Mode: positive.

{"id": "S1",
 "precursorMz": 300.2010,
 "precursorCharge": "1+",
 "msms": {"89.0598": [100, "C4H9O2+ (piece *CCOCCO)"],"133.0860": [51, "C6H13O3+ (piece *CCOCCOCCO)"],"177.1120": 18,"283.1752": [36, "C12H27O7+ (loss of NH3)"]}}
Annotation: Hexaethylene glycol, OCCOCCOCCOCCOCCOCCO; C12H26O7, [M+NH4]+. No standard was run. Likely class: Organooxygen compounds. Confidence 0.94. RT 3.8 min.
Possible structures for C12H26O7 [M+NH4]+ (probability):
  Hexaethylene glycol, OCCOCCOCCOCCOCCOCCO: 94%
  other: 6%

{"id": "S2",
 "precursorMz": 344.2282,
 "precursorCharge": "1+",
 "msms": {"87.0441": [5, "C4H7O2+"],"89.0599": [100, "C4H9O2+ (piece *CCOCCO)"],"133.0861": [59, "C6H13O3+ (piece *CCOCCOCCO)"],"177.1124": [14, "C8H17O4+ (piece *CCOCCOCCOCCO)"],"327.2010": [25, "C14H31O8+ (loss of NH3)"]}}
Annotation: heptaethylene glycol, OCCOCCOCCOCCOCCOCCOCCO; C14H30O8, [M+NH4]+. No standard was run. Likely class: Organooxygen compounds. Confidence 0.96. RT 3.9 min.
Possible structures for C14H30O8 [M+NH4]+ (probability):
  heptaethylene glycol, OCCOCCOCCOCCOCCOCCOCCO: 96%
  other: 4%

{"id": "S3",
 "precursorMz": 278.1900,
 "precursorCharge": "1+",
 "msms": {"58.0658": [3, "C3H8N+"],"80.9481": 15,"84.0809": [9, "C5H10N+ (loss of C15H14)"],"91.0544": [30, "C7H7+ (loss of C13H17N)"],"105.0700": [28, "C8H9+ (loss of C12H15N)"],"117.0700": [26, "C9H9+ (loss of C11H15N)"],"149.0237": 4,"155.0858": [7, "C12H11+ (loss of C8H13N)"],"191.0857": [14, "C15H11+ (loss of C5H13N)"],"205.1012": [5, "C16H13+ (loss of C4H11N)"],"213.9229": 2,"218.1100": [6, "C17H14+•"],"232.8786": 5,"233.1109": 2,"233.1329": [35, "C18H17+ (loss of C2H7N)"],"233.1561": 1,"234.1363": 5,"250.8883": 2,"278.1901": [100, "precursor"]}}
Annotation: Composition C20H24N+; not identified further. Likely class: Dibenzocycloheptenes. Confidence 1.00. RT 3.9 min.

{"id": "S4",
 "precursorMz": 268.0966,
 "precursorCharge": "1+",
 "msms": {"57.0706": 2,"73.0288": [30, "C3H5O2+ (loss of C13H9NO)"],"80.9480": 22,"82.9449": 2,"87.0442": [3, "C4H7O2+ (loss of C12H7NO)"],"89.0599": 14,"109.1013": 2,"133.0863": 5,"195.1230": 4,"212.1073": [17, "C14H14NO+ (loss of C2O2)"],"226.0383": 2,"261.9086": 2,"268.0967": [100, "precursor"]}}
Annotation: Composition C16H14NO3+; not identified further. Likely class: Coumarins and derivatives. Confidence 0.94. RT 3.9 min.
Possible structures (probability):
  Coumarin 343, O=C(O)c1cc2cc3c4c(c2oc1=O)CCCN4CCC3 as [M+H-H2O]+: 30%
  Cc1cc(=O)oc2c1c(=O)n1c3c(cccc23)CCC1 as [M+H]+: 10%
  Cc1cc2oc(=O)ccc2c2c3c([nH]c12)C(=O)CCC3 as [M+H]+: 8%
  other: 52%

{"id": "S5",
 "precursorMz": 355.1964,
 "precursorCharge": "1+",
 "msms": {"63.0916": 4,"73.0287": [89, "C3H5O2+"],"75.9056": 6,"80.9480": 23,"89.0598": [100, "C4H9O2+"],"112.0423": 6,"132.8960": 5,"133.0861": [36, "C6H13O3+"],"211.9870": 6,"308.8999": 37}}
Annotation: C15H31O9+; most likely C15H30O9 as [M+H]+. No structure assigned. Likely class: Carboxylic acids and derivatives. Confidence 0.94. RT 4.0 min.
Possible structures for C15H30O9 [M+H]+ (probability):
  O=COCCOCCOCCOCCOCCOCCOCCO (in silico): 22%
  other: 78%

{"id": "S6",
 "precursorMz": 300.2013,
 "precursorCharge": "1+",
 "msms": {"80.9481": 4,"87.0442": [4, "C4H7O2+"],"89.0598": [100, "C4H9O2+ (piece *CCOCCO)"],"133.0861": [52, "C6H13O3+ (piece *CCOCCOCCO)"],"177.1121": 15,"282.2793": 14,"283.1750": [42, "C12H27O7+ (loss of NH3)"]}}
Annotation: Hexaethylene glycol, OCCOCCOCCOCCOCCOCCO; C12H26O7, [M+NH4]+. No standard was run. Likely class: Organooxygen compounds. Confidence 0.93. RT 4.0 min.
Possible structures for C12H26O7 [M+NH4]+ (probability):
  Hexaethylene glycol, OCCOCCOCCOCCOCCOCCO: 93%
  other: 7%

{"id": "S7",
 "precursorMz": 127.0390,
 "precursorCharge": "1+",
 "msms": {"81.0336": [36, "C5H5O+ (loss of CH2O2)"],"83.0131": [4, "C4H3O2+ (loss of C2H4O)"],"84.9598": 37,"102.9703": 9,"109.0285": [100, "C6H5O2+ (loss of H2O)"],"127.0391": [13, "precursor"]}}
Annotation: Composition C6H7O3+; not identified further. Confidence 1.00. RT 4.1 min.

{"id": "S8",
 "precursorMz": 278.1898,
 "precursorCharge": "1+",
 "msms": {"58.0656": [2, "C3H8N+"],"80.9481": 16,"84.0808": [5, "C5H10N+ (loss of C15H14)"],"90.9767": 2,"91.0542": [35, "C7H7+ (loss of C13H17N)"],"105.0698": [26, "C8H9+ (loss of C12H15N)"],"117.0698": [27, "C9H9+ (loss of C11H15N)"],"118.0740": 2,"149.0235": 6,"155.0857": [9, "C12H11+ (loss of C8H13N)"],"179.0855": [2, "C14H11+ (loss of C6H13N)"],"191.0857": [12, "C15H11+ (loss of C5H13N)"],"204.0453": 2,"205.1011": [6, "C16H13+ (loss of C4H11N)"],"218.1092": [7, "C17H14+•"],"232.8779": 4,"233.1324": [39, "C18H17+ (loss of C2H7N)"],"234.1357": 5,"278.1899": [100, "precursor"]}}
Annotation: Composition C20H24N+; not identified further. Likely class: Dibenzocycloheptenes. Confidence 1.00. RT 4.1 min.

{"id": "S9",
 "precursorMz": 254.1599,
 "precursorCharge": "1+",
 "msms": {"80.9481": 9,"82.9452": 5,"87.0441": [100, "C4H7O2+ (loss of C6H17NO4)"],"131.0704": [11, "C6H11O3+ (loss of C4H13NO3)"],"195.1380": 5,"219.1230": [10, "C10H19O5+ (loss of H2O + NH3)"]}}
Annotation: C10H24NO6+; most likely C10H20O6 as [M+NH4]+. No structure assigned. Confidence 0.97. RT 4.1 min.
Possible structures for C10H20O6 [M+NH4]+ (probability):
  O=CCOCCOCCOCCOCCO: 7%
  2-[2-[2-(2-hydroxyethoxy)ethoxy]ethoxy]ethyl acetate, CC(=O)OCCOCCOCCOCCO (in silico): 3%
  other: 90%

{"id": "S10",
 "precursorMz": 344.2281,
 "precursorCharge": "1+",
 "msms": {"87.0442": [5, "C4H7O2+"],"89.0598": [100, "C4H9O2+ (piece *CCOCCO)"],"133.0860": [70, "C6H13O3+ (piece *CCOCCOCCO)"],"177.1124": [16, "C8H17O4+ (piece *CCOCCOCCOCCO)"],"327.2014": [31, "C14H31O8+ (loss of NH3)"]}}
Annotation: heptaethylene glycol, OCCOCCOCCOCCOCCOCCOCCO; C14H30O8, [M+NH4]+. No standard was run. Likely class: Organooxygen compounds. Confidence 0.96. RT 4.2 min.
Possible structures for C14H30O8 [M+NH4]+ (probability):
  heptaethylene glycol, OCCOCCOCCOCCOCCOCCOCCO: 96%
  other: 4%

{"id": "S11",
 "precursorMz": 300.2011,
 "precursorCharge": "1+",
 "msms": {"80.9479": 4,"87.0440": [4, "C4H7O2+"],"89.0598": [100, "C4H9O2+ (piece *CCOCCO)"],"133.0859": [51, "C6H13O3+ (piece *CCOCCOCCO)"],"177.1120": 15,"282.2787": 75,"283.1750": [40, "C12H27O7+ (loss of NH3)"],"283.2819": 29}}
Annotation: Hexaethylene glycol, OCCOCCOCCOCCOCCOCCO; C12H26O7, [M+NH4]+. No standard was run. Likely class: Organooxygen compounds. Confidence 0.92. RT 4.2 min.
Possible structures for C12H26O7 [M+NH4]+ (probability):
  Hexaethylene glycol, OCCOCCOCCOCCOCCOCCO: 92%
  other: 8%

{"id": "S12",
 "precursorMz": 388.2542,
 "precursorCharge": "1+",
 "msms": {"80.9480": 8,"87.0442": [5, "C4H7O2+"],"89.0598": [100, "C4H9O2+ (piece *CCOCCO)"],"133.0859": [64, "C6H13O3+ (piece *CCOCCOCCO)"],"177.1125": [17, "C8H17O4+ (piece *CCOCCOCCOCCO)"],"371.2275": [19, "C16H35O9+ (loss of NH3)"]}}
Annotation: Octaethylene glycol, OCCOCCOCCOCCOCCOCCOCCOCCO; C16H34O9, [M+NH4]+. No standard was run. Likely class: Organooxygen compounds. Confidence 0.90. RT 4.2 min.
Possible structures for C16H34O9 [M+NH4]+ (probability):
  Octaethylene glycol, OCCOCCOCCOCCOCCOCCOCCOCCO: 90%
  other: 10%

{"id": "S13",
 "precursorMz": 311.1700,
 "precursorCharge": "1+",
 "msms": {"73.0287": [100, "C3H5O2+"],"80.9482": 40,"82.9449": 33,"89.0597": [98, "C4H9O2+"],"98.9842": 35,"133.0862": [34, "C6H13O3+ (loss of C7H14O5)"]}}
Annotation: C13H27O8+; most likely C13H26O8 as [M+H]+. No structure assigned. Likely class: Carboxylic acids and derivatives. Confidence 0.93. RT 4.3 min.
Possible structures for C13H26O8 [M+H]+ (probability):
  O=COCCOCCOCCOCCOCCOCCO: 55%
  O=C(O)CCOCCOCCOCCOCCOCCO: 3%
  other: 42%

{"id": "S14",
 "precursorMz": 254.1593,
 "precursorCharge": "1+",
 "msms": {"80.9480": 17,"82.9451": 6,"87.0441": [100, "C4H7O2+ (loss of C6H17NO4)"],"131.0703": [19, "C6H11O3+ (loss of C4H13NO3)"],"195.1376": 5,"219.1229": [14, "C10H19O5+ (loss of H2O + NH3)"]}}
Annotation: C10H24NO6+; most likely C10H20O6 as [M+NH4]+. No structure assigned. Confidence 0.95. RT 4.3 min.
Possible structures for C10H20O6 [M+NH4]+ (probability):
  O=CCOCCOCCOCCOCCO: 7%
  2-[2-[2-(2-hydroxyethoxy)ethoxy]ethoxy]ethyl acetate, CC(=O)OCCOCCOCCOCCO (in silico): 3%
  other: 90%

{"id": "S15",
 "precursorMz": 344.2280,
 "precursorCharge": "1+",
 "msms": {"80.9482": 5,"89.0597": [100, "C4H9O2+ (piece *CCOCCO)"],"133.0859": [61, "C6H13O3+ (piece *CCOCCOCCO)"],"177.1124": [17, "C8H17O4+ (piece *CCOCCOCCOCCO)"],"327.2011": [25, "C14H31O8+ (loss of NH3)"]}}
Annotation: heptaethylene glycol, OCCOCCOCCOCCOCCOCCOCCO; C14H30O8, [M+NH4]+. No standard was run. Likely class: Organooxygen compounds. Confidence 0.96. RT 4.3 min.
Possible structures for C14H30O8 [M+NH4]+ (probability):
  heptaethylene glycol, OCCOCCOCCOCCOCCOCCOCCO: 96%
  other: 4%

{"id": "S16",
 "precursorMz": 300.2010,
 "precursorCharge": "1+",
 "msms": {"80.9479": 8,"87.0440": [5, "C4H7O2+"],"89.0597": [100, "C4H9O2+ (piece *CCOCCO)"],"133.0859": [56, "C6H13O3+ (piece *CCOCCOCCO)"],"177.1117": 18,"282.2788": 11,"283.1749": [39, "C12H27O7+ (loss of NH3)"]}}
Annotation: Hexaethylene glycol, OCCOCCOCCOCCOCCOCCO; C12H26O7, [M+NH4]+. No standard was run. Likely class: Organooxygen compounds. Confidence 0.93. RT 4.3 min.
Possible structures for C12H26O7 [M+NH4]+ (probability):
  Hexaethylene glycol, OCCOCCOCCOCCOCCOCCO: 93%
  other: 7%

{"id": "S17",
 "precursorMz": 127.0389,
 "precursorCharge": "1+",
 "msms": {"53.0390": [4, "C4H5+ (loss of C2H2O3)"],"59.0609": 5,"81.0337": [34, "C5H5O+ (loss of CH2O2)"],"84.9598": 28,"102.9704": 7,"109.0285": [100, "C6H5O2+ (loss of H2O)"],"127.0391": [14, "precursor"]}}
Annotation: Composition C6H7O3+; not identified further. Confidence 1.00. RT 4.4 min.

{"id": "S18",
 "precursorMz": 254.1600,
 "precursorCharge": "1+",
 "msms": {"57.0704": [7, "C4H9+ (loss of C6H15NO6)"],"80.9479": 25,"82.9450": 10,"87.0442": [100, "C4H7O2+ (loss of C6H17NO4)"],"131.0707": [18, "C6H11O3+ (loss of C4H13NO3)"],"195.1382": 5}}
Annotation: C10H24NO6+; most likely C10H20O6 as [M+NH4]+. No structure assigned. Confidence 0.91. RT 4.5 min.
Possible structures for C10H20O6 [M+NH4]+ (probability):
  O=CCOCCOCCOCCOCCO: 7%
  2-[2-[2-(2-hydroxyethoxy)ethoxy]ethoxy]ethyl acetate, CC(=O)OCCOCCOCCOCCO (in silico): 3%
  other: 90%

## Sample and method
Acquired on: Q Exactive
Study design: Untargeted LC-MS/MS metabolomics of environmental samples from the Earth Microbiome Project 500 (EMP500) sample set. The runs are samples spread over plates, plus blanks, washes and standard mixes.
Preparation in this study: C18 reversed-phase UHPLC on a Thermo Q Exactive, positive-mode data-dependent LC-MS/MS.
Sample: material: standard mix; run type: standard; method: C18 reversed-phase UHPLC, Q Exactive, positive mode
Dataset: EMP 500 Metabolomics
